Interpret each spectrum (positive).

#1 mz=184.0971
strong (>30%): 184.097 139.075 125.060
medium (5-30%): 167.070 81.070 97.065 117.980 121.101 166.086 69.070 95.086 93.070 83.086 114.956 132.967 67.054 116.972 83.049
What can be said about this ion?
Ion formula C9H14NO3+; adduct and structure open. Retention 4 s.
Peaks: 67.054 C5H7+ (loss of C4H7NO3); 69.070 C5H9+ (loss of C4H5NO3); 81.070 C6H9+ (loss of C3H5NO3); 83.049 C5H7O+ (loss of C4H7NO2); 83.086 C6H11+ (loss of C3H3NO3); 93.070 C7H9+ (loss of C2H5NO3); 95.086 C7H11+ (loss of C2H3NO3); 97.065 C6H9O+ (loss of C3H5NO2); 125.060 C7H9O2+ (loss of C2H5NO); 139.075 C8H11O2+ (loss of CH3NO); 166.086 C9H12NO2+ (loss of H2O); 167.070 C9H11O3+ (loss of NH3); 184.097 C9H14NO3+ (precursor)

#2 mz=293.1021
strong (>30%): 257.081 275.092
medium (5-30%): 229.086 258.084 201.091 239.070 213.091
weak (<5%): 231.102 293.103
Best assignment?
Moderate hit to Altenuene, COc1cc(O)c2c(c1)C1=CC(O)C(O)CC1(C)OC2=O; C15H16O6 as [M+H]+. The formula is firmer than the structure. (Benzopyrans). Retention 4 s.
Peaks: 201.091 C13H13O2+ (loss of C2H4O4); 213.091 C14H13O2+ (loss of CH4O4); 229.086 C14H13O3+ (loss of CH2O2 + H2O); 231.102 C14H15O3+ (loss of CH2O3); 239.070 C15H11O3+ (loss of 3 H2O); 257.081 C15H13O4+ (loss of 2 H2O); 275.092 C15H15O5+ (loss of H2O); 293.103 C15H17O6+ (precursor)

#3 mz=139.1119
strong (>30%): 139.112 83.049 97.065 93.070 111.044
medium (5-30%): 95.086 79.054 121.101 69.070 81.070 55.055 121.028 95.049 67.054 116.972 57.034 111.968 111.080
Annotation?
Ion formula C9H15O+; adduct and structure open. Retention 5 s.
Peaks: 55.055 C4H7+ (loss of C5H8O); 57.034 C3H5O+ (loss of C6H10); 67.054 C5H7+ (loss of C4H8O); 69.070 C5H9+ (loss of C4H6O); 79.054 C6H7+ (loss of C3H8O); 81.070 C6H9+ (loss of C3H6O); 83.049 C5H7O+ (loss of C4H8); 93.070 C7H9+ (loss of C2H6O); 95.049 C6H7O+ (loss of C3H8); 95.086 C7H11+ (loss of C2H4O); 97.065 C6H9O+ (loss of C3H6); 111.080 C7H11O+ (loss of C2H4); 121.101 C9H13+ (loss of H2O); 139.112 C9H15O+ (precursor)

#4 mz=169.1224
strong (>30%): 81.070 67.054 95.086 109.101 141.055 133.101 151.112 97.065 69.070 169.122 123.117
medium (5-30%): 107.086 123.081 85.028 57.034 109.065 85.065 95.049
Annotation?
Level 4: C10H17O2+. Retention 5 s.
Peaks: 57.034 C3H5O+ (loss of C7H12O); 67.054 C5H7+ (loss of C5H10O2); 69.070 C5H9+ (loss of C5H8O2); 81.070 C6H9+ (loss of C4H8O2); 85.028 C4H5O2+ (loss of C6H12); 85.065 C5H9O+ (loss of C5H8O); 95.049 C6H7O+ (loss of C4H10O); 95.086 C7H11+ (loss of C3H6O2); 97.065 C6H9O+ (loss of C4H8O); 107.086 C8H11+ (loss of C2H6O2); 109.065 C7H9O+ (loss of C3H8O); 109.101 C8H13+ (loss of C2H4O2); 123.081 C8H11O+ (loss of C2H6O); 123.117 C9H15+ (loss of CH2O2); 133.101 C10H13+ (loss of 2 H2O); 151.112 C10H15O+ (loss of H2O); 169.122 C10H17O2+ (precursor)

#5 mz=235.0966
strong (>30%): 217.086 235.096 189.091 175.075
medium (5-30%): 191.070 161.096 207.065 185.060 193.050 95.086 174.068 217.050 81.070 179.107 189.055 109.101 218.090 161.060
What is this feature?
Ion C13H15O4+, likely [M+H]+ of C13H14O4; structure open. Retention 5 s.
Peaks: 81.070 C6H9+ (loss of C7H6O4); 95.086 C7H11+ (loss of C6H4O4); 161.060 C10H9O2+ (loss of C3H6O2); 161.096 C11H13O+ (loss of C2H2O3); 175.075 C11H11O2+ (loss of C2H4O2); 179.107 C11H15O2+ (loss of C2O2); 185.060 C12H9O2+ (loss of CH6O2); 189.055 C11H9O3+ (loss of C2H6O); 189.091 C12H13O2+ (loss of CH2O2); 191.070 C11H11O3+ (loss of C2H4O); 193.050 C10H9O4+ (loss of C3H6); 207.065 C11H11O4+ (loss of C2H4); 217.086 C13H13O3+ (loss of H2O); 235.096 C13H15O4+ (precursor)

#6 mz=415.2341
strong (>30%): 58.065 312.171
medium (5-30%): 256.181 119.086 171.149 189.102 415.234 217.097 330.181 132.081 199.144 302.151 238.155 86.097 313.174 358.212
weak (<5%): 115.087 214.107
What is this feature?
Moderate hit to Tentoxin, CC(C)CC1NC(=O)C(C)N(C)C(=O)CNC(=O)C(=Cc2ccccc2)N(C)C1=O; C22H30N4O4 as [M+H]+. The formula is firmer than the structure. (Carboxylic acids and derivatives). Retention 6 s.
Peaks: 58.065 C3H8N+; 86.097 C5H12N+; 115.087 C5H11N2O+; 132.081 C9H10N+; 171.149 C9H19N2O+; 189.102 C11H13N2O+; 199.144 C10H19N2O2+; 217.097 C12H13N2O2+ (loss of C10H18N2O2); 238.155 C12H20N3O2+ (loss of C10H11NO2); 256.181 C16H22N3+ (loss of C6H9NO4); 302.151 C16H20N3O3+ (loss of C6H11NO); 312.171 C18H22N3O2+ (loss of C4H9NO2); 330.181 C18H24N3O3+ (loss of C4H7NO); 358.212 C20H28N3O3+ (loss of C2H3NO); 415.234 C22H31N4O4+ (precursor)

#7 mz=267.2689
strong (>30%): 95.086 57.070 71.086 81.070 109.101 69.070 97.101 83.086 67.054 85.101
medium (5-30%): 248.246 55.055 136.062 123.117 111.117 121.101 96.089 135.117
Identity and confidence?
Ion formula C18H35O+; adduct and structure open. Class: Fatty Acyls. Retention 6 s.
Peaks: 55.055 C4H7+; 57.070 C4H9+; 67.054 C5H7+; 69.070 C5H9+ (loss of C13H26O); 71.086 C5H11+ (loss of C13H24O); 81.070 C6H9+ (loss of C12H26O); 83.086 C6H11+ (loss of C12H24O); 85.101 C6H13+ (loss of C12H22O); 95.086 C7H11+ (loss of C11H24O); 97.101 C7H13+ (loss of C11H22O); 109.101 C8H13+ (loss of C10H22O); 111.117 C8H15+ (loss of C10H20O); 121.101 C9H13+ (loss of C9H22O); 123.117 C9H15+ (loss of C9H20O); 135.117 C10H15+ (loss of C8H20O)

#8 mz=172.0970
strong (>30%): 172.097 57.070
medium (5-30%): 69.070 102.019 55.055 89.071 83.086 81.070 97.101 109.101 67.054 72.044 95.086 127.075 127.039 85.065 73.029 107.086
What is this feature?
Ion C8H14NO3+, likely [M+H]+ of C8H13NO3; structure open. Retention 6 s.
Peaks: 55.055 C4H7+ (loss of C4H7NO3); 57.070 C4H9+ (loss of C4H5NO3); 67.054 C5H7+ (loss of C3H7NO3); 69.070 C5H9+ (loss of C3H5NO3); 72.044 C3H6NO+ (loss of C5H8O2); 73.029 C3H5O2+ (loss of C5H9NO); 81.070 C6H9+ (loss of C2H5NO3); 83.086 C6H11+ (loss of C2H3NO3); 85.065 C5H9O+ (loss of C3H5NO2); 95.086 C7H11+ (loss of CH3NO3); 97.101 C7H13+ (loss of CHNO3); 102.019 C3H4NO3+ (loss of C5H10); 127.039 C6H7O3+ (loss of C2H7N); 127.075 C7H11O2+ (loss of CH3NO); 172.097 C8H14NO3+ (precursor)

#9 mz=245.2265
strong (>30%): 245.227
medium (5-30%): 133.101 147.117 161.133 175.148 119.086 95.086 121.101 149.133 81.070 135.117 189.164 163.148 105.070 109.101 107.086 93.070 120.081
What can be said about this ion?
The ion is best explained as C18H29+. Retention 6 s.
Peaks: 81.070 C6H9+ (loss of C12H20); 93.070 C7H9+ (loss of C11H20); 95.086 C7H11+ (loss of C11H18); 105.070 C8H9+ (loss of C10H20); 107.086 C8H11+ (loss of C10H18); 109.101 C8H13+ (loss of C10H16); 119.086 C9H11+ (loss of C9H18); 121.101 C9H13+ (loss of C9H16); 133.101 C10H13+ (loss of C8H16); 135.117 C10H15+ (loss of C8H14); 147.117 C11H15+ (loss of C7H14); 149.133 C11H17+ (loss of C7H12); 161.133 C12H17+ (loss of C6H12); 163.148 C12H19+ (loss of C6H10); 175.148 C13H19+ (loss of C5H10); 189.164 C14H21+ (loss of C4H8); 245.227 C18H29+ (precursor)

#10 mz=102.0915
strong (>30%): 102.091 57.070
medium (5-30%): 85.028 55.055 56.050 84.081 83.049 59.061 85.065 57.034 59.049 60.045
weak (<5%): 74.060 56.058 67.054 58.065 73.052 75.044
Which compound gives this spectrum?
Ion formula C5H12NO+; adduct and structure open. Retention 6 s.
Peaks: 55.055 C4H7+ (loss of CH5NO); 56.050 C3H6N+ (loss of C2H6O); 57.034 C3H5O+ (loss of C2H7N); 57.070 C4H9+ (loss of CH3NO); 58.065 C3H8N+ (loss of C2H4O); 59.049 C3H7O+ (loss of C2H5N); 60.045 C2H6NO+ (loss of C3H6); 67.054 C5H7+ (loss of H2O + NH3); 74.060 C3H8NO+ (loss of C2H4); 84.081 C5H10N+ (loss of H2O); 85.065 C5H9O+ (loss of NH3); 102.091 C5H12NO+ (precursor)

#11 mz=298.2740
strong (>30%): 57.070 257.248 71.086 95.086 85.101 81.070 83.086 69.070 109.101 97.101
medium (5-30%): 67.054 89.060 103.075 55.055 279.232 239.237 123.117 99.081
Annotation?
Ion formula C18H36NO2+; adduct and structure open. Retention 7 s.
Peaks: 55.055 C4H7+; 57.070 C4H9+; 67.054 C5H7+; 69.070 C5H9+; 71.086 C5H11+; 81.070 C6H9+; 83.086 C6H11+; 85.101 C6H13+; 95.086 C7H11+; 97.101 C7H13+; 99.081 C6H11O+ (loss of C12H25NO); 103.075 C5H11O2+ (loss of C13H25N); 109.101 C8H13+ (loss of C10H23NO2); 123.117 C9H15+ (loss of C9H21NO2); 239.237 C16H31O+ (loss of C2H5NO); 257.248 C16H33O2+ (loss of C2H3N)

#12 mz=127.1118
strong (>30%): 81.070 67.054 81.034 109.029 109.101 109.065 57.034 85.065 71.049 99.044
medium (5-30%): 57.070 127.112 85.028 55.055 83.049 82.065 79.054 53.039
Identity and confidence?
Ion C8H15O+, likely [M+H]+ of C8H14O; structure open. Retention 7 s.
Peaks: 53.039 C4H5+ (loss of C4H10O); 55.055 C4H7+ (loss of C4H8O); 57.034 C3H5O+ (loss of C5H10); 57.070 C4H9+ (loss of C4H6O); 67.054 C5H7+ (loss of C3H8O); 71.049 C4H7O+ (loss of C4H8); 79.054 C6H7+ (loss of C2H8O); 81.070 C6H9+ (loss of C2H6O); 83.049 C5H7O+ (loss of C3H8); 85.065 C5H9O+ (loss of C3H6); 109.101 C8H13+ (loss of H2O); 127.112 C8H15O+ (precursor)

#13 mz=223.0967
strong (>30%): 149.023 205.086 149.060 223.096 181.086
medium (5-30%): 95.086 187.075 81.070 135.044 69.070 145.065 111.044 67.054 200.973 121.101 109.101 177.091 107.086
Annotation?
Ion formula C12H15O4+; adduct and structure open. Retention 7 s.
Peaks: 67.054 C5H7+ (loss of C7H8O4); 69.070 C5H9+ (loss of C7H6O4); 81.070 C6H9+ (loss of C6H6O4); 95.086 C7H11+ (loss of C5H4O4); 107.086 C8H11+ (loss of C4H4O4); 109.101 C8H13+ (loss of C4H2O4); 111.044 C6H7O2+ (loss of C6H8O2); 121.101 C9H13+ (loss of C3H2O4); 135.044 C8H7O2+ (loss of C4H8O2); 145.065 C10H9O+ (loss of C2H6O3); 149.023 C8H5O3+ (loss of C4H10O); 149.060 C9H9O2+ (loss of C3H6O2); 177.091 C11H13O2+ (loss of CH2O2); 181.086 C10H13O3+ (loss of C2H2O); 187.075 C12H11O2+ (loss of 2 H2O); 205.086 C12H13O3+ (loss of H2O); 223.096 C12H15O4+ (precursor)

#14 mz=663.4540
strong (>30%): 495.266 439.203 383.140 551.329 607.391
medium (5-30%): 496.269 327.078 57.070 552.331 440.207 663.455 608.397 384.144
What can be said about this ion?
Tris(2,4-di-tert-butylphenyl)phosphate, C42H63O4P, [M+H]+, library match (level 2). SMILES CC(C)(C)c1ccc(OP(=O)(Oc2ccc(C(C)(C)C)cc2C(C)(C)C)Oc2ccc(C(C)(C)C)cc2C(C)(C)C)c(C(C)(C)C)c1. Class: Organic acids and derivatives / Organic phosphoric acids and derivatives. Retention 8 s.
Peaks: 327.078 C18H16O4P+; 383.140 C22H24O4P+; 439.203 C26H32O4P+; 495.266 C30H40O4P+ (loss of C12H24); 551.329 C34H48O4P+ (loss of C8H16); 607.391 C38H56O4P+ (loss of C4H8); 663.455 C42H64O4P+ (precursor)

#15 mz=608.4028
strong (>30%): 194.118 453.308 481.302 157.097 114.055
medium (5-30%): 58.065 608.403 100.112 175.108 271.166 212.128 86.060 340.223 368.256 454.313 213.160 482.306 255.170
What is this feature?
Ion C31H54N5O7+, likely [M+H]+ of C31H53N5O7; structure open. Class: Peptidomimetics. Retention 8 s.
Candidates for C31H53N5O7 [M+H]+, with the chance of each: CCC(C)C1NC(=O)C2CCCN2C(=O)C(C(C)CC)OC(=O)CCNC(=O)C(C)N(C)C(=O)C(C(C)CC)N(C)C1=O: 7%; CCC(C)C1N=C(O)C2CCCN2C(=O)C(CC(C)C)OC(=O)CCN=C(O)C(C)N(C)C(=O)C(C(C)CC)N(C)C1=O: 6%; other: 87%
Peaks: 58.065 C3H8N+; 86.060 C4H8NO+; 100.112 C6H14N+; 114.055 C5H8NO2+; 157.097 C7H13N2O2+; 175.108 C7H15N2O3+; 194.118 C11H16NO2+; 212.128 C11H18NO3+; 213.160 C11H21N2O2+; 255.170 C13H23N2O3+; 271.166 C13H23N2O4+; 340.223 C17H30N3O4+; 453.308 C23H41N4O5+ (loss of C8H13NO2); 481.302 C24H41N4O6+ (loss of C7H13NO); 608.403 C31H54N5O7+ (precursor)

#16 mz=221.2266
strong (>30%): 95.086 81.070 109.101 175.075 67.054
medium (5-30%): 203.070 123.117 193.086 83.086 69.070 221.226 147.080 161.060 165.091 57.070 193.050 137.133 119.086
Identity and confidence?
Ion formula C16H29+; adduct and structure open. Retention 8 s.
Candidates for C16H30O [M+H-H2O]+, with the chance of each: hexadeca-1,3-dien-6-ol, C=CC=CCC(O)CCCCCCCCCC: 5%; other: 95%
Peaks: 57.070 C4H9+ (loss of C12H20); 67.054 C5H7+ (loss of C11H22); 69.070 C5H9+ (loss of C11H20); 81.070 C6H9+ (loss of C10H20); 83.086 C6H11+ (loss of C10H18); 95.086 C7H11+ (loss of C9H18); 109.101 C8H13+ (loss of C8H16); 123.117 C9H15+ (loss of C7H14); 137.133 C10H17+ (loss of C6H12); 221.226 C16H29+ (precursor)

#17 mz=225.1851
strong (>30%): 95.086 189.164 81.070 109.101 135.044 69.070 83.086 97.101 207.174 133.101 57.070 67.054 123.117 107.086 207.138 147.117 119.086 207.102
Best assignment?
Ion formula C14H25O2+; adduct and structure open. Retention 9 s.
Peaks: 57.070 C4H9+ (loss of C10H16O2); 67.054 C5H7+ (loss of C9H18O2); 69.070 C5H9+ (loss of C9H16O2); 81.070 C6H9+ (loss of C8H16O2); 83.086 C6H11+ (loss of C8H14O2); 95.086 C7H11+ (loss of C7H14O2); 97.101 C7H13+ (loss of C7H12O2); 107.086 C8H11+ (loss of C6H14O2); 109.101 C8H13+ (loss of C6H12O2); 119.086 C9H11+ (loss of C5H14O2); 123.117 C9H15+ (loss of C5H10O2); 147.117 C11H15+ (loss of C3H10O2); 189.164 C14H21+ (loss of 2 H2O); 207.174 C14H23O+ (loss of H2O)

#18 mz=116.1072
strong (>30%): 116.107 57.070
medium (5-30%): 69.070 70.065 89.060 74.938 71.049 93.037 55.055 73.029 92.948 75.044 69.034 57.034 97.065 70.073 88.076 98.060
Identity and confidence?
Ion formula C6H14NO+; adduct and structure open. Retention 9 s.
Peaks: 55.055 C4H7+ (loss of C2H7NO); 57.034 C3H5O+ (loss of C3H9N); 57.070 C4H9+ (loss of C2H5NO); 69.070 C5H9+ (loss of CH5NO); 70.065 C4H8N+ (loss of C2H6O); 71.049 C4H7O+ (loss of C2H7N); 88.076 C4H10NO+ (loss of C2H4); 116.107 C6H14NO+ (precursor)

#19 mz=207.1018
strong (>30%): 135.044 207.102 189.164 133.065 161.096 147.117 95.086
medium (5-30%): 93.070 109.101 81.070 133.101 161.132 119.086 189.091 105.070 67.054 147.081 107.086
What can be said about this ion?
Ion formula C12H15O3+; adduct and structure open. Retention 10 s.
Peaks: 67.054 C5H7+ (loss of C7H8O3); 81.070 C6H9+ (loss of C6H6O3); 93.070 C7H9+ (loss of C5H6O3); 95.086 C7H11+ (loss of C5H4O3); 105.070 C8H9+ (loss of C4H6O3); 107.086 C8H11+ (loss of C4H4O3); 109.101 C8H13+ (loss of C4H2O3); 119.086 C9H11+ (loss of C3H4O3); 133.065 C9H9O+ (loss of C3H6O2); 133.101 C10H13+ (loss of C2H2O3); 135.044 C8H7O2+ (loss of C4H8O); 147.081 C10H11O+ (loss of C2H4O2); 161.096 C11H13O+ (loss of CH2O2); 189.091 C12H13O2+ (loss of H2O); 207.102 C12H15O3+ (precursor)

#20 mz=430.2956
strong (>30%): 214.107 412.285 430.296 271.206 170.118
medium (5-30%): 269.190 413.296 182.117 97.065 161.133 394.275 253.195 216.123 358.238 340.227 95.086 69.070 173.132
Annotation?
[M+H]+ of C26H39NO4; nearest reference n1(C)c(O)c(C(=O)C2C3C(C)CC(C)CC3C=CC2C2(C)OC2C)c(O)c1C(C)CC, or a close isomer. Retention 10 s.
Peaks: 69.070 C5H9+; 95.086 C7H11+; 97.065 C6H9O+; 161.133 C12H17+; 170.118 C9H16NO2+; 182.117 C10H16NO2+; 214.107 C10H16NO4+; 340.227 C22H30NO2+ (loss of C4H10O2); 358.238 C22H32NO3+ (loss of C4H8O); 394.275 C26H36NO2+ (loss of 2 H2O); 412.285 C26H38NO3+ (loss of H2O); 430.296 C26H40NO4+ (precursor)

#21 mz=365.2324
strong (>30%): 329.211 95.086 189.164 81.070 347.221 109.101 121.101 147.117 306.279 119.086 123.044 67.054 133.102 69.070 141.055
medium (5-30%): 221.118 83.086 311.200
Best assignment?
Ion C21H33O5+, likely [M+H]+ of C21H32O5; structure open. Class: Prenol lipids. Retention 11 s.
Peaks: 67.054 C5H7+; 69.070 C5H9+; 81.070 C6H9+; 83.086 C6H11+; 95.086 C7H11+; 109.101 C8H13+; 119.086 C9H11+; 121.101 C9H13+; 123.044 C7H7O2+; 133.102 C10H13+; 141.055 C7H9O3+; 147.117 C11H15+; 189.164 C14H21+ (loss of C7H12O5); 221.118 C13H17O3+ (loss of C8H16O2); 311.200 C21H27O2+ (loss of 3 H2O); 329.211 C21H29O3+ (loss of 2 H2O); 347.221 C21H31O4+ (loss of H2O)

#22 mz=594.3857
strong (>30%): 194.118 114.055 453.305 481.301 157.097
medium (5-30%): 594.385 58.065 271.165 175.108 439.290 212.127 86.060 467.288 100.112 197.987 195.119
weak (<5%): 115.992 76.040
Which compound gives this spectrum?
Ion C30H52N5O7+, likely [M+H]+ of C30H51N5O7; structure open. Class: Peptidomimetics. Retention 11 s.
Candidates for C30H51N5O7 [M+H]+, with the chance of each: Destruxin B, CCC(C)C1N=C(O)C2CCCN2C(=O)C(CC(C)C)OC(=O)CCN=C(O)C(C)N(C)C(=O)C(C(C)C)N(C)C1=O: 30%; Bursaphelocide-B, CCC(C)C1N=C(O)C2CCCN2C(=O)C(C(C)CC)OC(=O)CCN=C(O)C(C)N(C)C(=O)C(C(C)C)N(C)C1=O: 5%; CCC(C)C1OC(=O)CCNC(=O)C(C)N(C)C(=O)C(C(C)C)N(C)C(=O)C(CC(C)C)NC(=O)C2CCCN2C1=O: 3%; other: 62%
Peaks: 58.065 C3H8N+; 76.040 C2H6NO2+; 86.060 C4H8NO+; 100.112 C6H14N+; 114.055 C5H8NO2+; 157.097 C7H13N2O2+; 175.108 C7H15N2O3+; 194.118 C11H16NO2+; 212.127 C11H18NO3+; 271.165 C13H23N2O4+; 467.288 C23H39N4O6+ (loss of C7H13NO); 481.301 C24H41N4O6+ (loss of C6H11NO); 594.385 C30H52N5O7+ (precursor)

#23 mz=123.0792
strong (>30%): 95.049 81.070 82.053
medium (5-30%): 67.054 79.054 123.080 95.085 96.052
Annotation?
Ion formula C8H11O+; adduct and structure open. Retention 12 s.
Peaks: 67.054 C5H7+ (loss of C3H4O); 79.054 C6H7+ (loss of C2H4O); 81.070 C6H9+ (loss of C2H2O); 95.049 C6H7O+ (loss of C2H4); 95.085 C7H11+ (loss of CO); 123.080 C8H11O+ (precursor)

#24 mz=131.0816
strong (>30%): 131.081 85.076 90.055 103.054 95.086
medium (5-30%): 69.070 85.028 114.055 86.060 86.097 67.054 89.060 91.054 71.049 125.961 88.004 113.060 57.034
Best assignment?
Ion formula C5H11N2O2+; adduct and structure open. Retention 12 s.
Peaks: 57.034 C3H5O+ (loss of C2H6N2O); 71.049 C4H7O+ (loss of CH4N2O); 85.028 C4H5O2+ (loss of CH6N2); 85.076 C4H9N2+ (loss of CH2O2); 86.060 C4H8NO+ (loss of CH3NO); 89.060 C4H9O2+ (loss of CH2N2); 90.055 C3H8NO2+ (loss of C2H3N); 114.055 C5H8NO2+ (loss of NH3); 131.081 C5H11N2O2+ (precursor)

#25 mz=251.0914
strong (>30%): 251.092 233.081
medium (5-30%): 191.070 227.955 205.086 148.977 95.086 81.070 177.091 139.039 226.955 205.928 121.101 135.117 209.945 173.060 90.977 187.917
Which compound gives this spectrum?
Ion formula C13H15O5+; adduct and structure open. Retention 13 s.
Candidates for C13H14O5 [M+H]+, with the chance of each: Citrinin, CC1=C2C(=COC(C)C2C)C(=O)C(C(=O)O)=C1O: 34%; C=C1OC(=O)c2c(O)cc(OC)c(C)c2C1(C)O: 3%; other: 63%
Peaks: 81.070 C6H9+ (loss of C7H6O5); 95.086 C7H11+ (loss of C6H4O5); 121.101 C9H13+ (loss of C4H2O5); 135.117 C10H15+ (loss of C3O5); 139.039 C7H7O3+ (loss of C6H8O2); 173.060 C11H9O2+ (loss of C2H6O3); 177.091 C11H13O2+ (loss of C2H2O3); 191.070 C11H11O3+ (loss of C2H4O2); 205.086 C12H13O3+ (loss of CH2O2); 233.081 C13H13O4+ (loss of H2O); 251.092 C13H15O5+ (precursor)

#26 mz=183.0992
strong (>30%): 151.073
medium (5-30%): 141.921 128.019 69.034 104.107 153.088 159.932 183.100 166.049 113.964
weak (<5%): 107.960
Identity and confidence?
Ion formula C6H11N6O+; adduct and structure open. May be an in-source fragment. Retention 17 s.

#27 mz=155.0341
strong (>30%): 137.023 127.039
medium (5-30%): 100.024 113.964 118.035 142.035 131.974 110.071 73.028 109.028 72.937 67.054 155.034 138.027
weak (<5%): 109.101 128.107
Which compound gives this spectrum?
Ion C7H7O4+, likely [M+H]+ of C7H6O4; structure open. Retention 18 s.
Peaks: 67.054 C5H7+ (loss of C2O4); 73.028 C3H5O2+ (loss of C4H2O2); 109.028 C6H5O2+ (loss of CH2O2); 127.039 C6H7O3+ (loss of CO); 137.023 C7H5O3+ (loss of H2O); 155.034 C7H7O4+ (precursor)

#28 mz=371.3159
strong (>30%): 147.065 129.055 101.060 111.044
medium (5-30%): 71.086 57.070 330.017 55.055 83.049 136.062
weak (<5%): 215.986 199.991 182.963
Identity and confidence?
Formula C22H42O4, ion [M+H]+. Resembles Di(2-ethylhexyl) adipate (CCCCC(CC)COC(=O)CCCCC(=O)OCC(CC)CCCC) but not peak for peak; possibly an isomer. Class: Lipids and lipid-like molecules > Fatty Acyls. Retention 21 s.
Peaks: 55.055 C4H7+; 57.070 C4H9+; 71.086 C5H11+; 83.049 C5H7O+; 101.060 C5H9O2+; 111.044 C6H7O2+; 129.055 C6H9O3+; 147.065 C6H11O4+

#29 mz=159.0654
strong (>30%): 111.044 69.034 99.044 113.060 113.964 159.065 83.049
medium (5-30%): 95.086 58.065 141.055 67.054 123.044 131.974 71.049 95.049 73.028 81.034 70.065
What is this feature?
Precursor ion composition C7H11O4+; no structure assigned. Retention 22 s.
Peaks: 67.054 C5H7+ (loss of C2H4O4); 69.034 C4H5O+ (loss of C3H6O3); 71.049 C4H7O+ (loss of C3H4O3); 73.028 C3H5O2+ (loss of C4H6O2); 81.034 C5H5O+ (loss of C2H6O3); 83.049 C5H7O+ (loss of C2H4O3); 95.049 C6H7O+ (loss of CH2O2 + H2O); 99.044 C5H7O2+ (loss of C2H4O2); 111.044 C6H7O2+ (loss of CH4O2); 113.060 C6H9O2+ (loss of CH2O2); 123.044 C7H7O2+ (loss of 2 H2O); 141.055 C7H9O3+ (loss of H2O); 159.065 C7H11O4+ (precursor)

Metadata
Species: Alternaria
Mass spectrometer: Q Exactive
Run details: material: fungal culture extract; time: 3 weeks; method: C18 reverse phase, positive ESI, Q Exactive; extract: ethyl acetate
Title: Chemical and Genetic Fungal Diversity
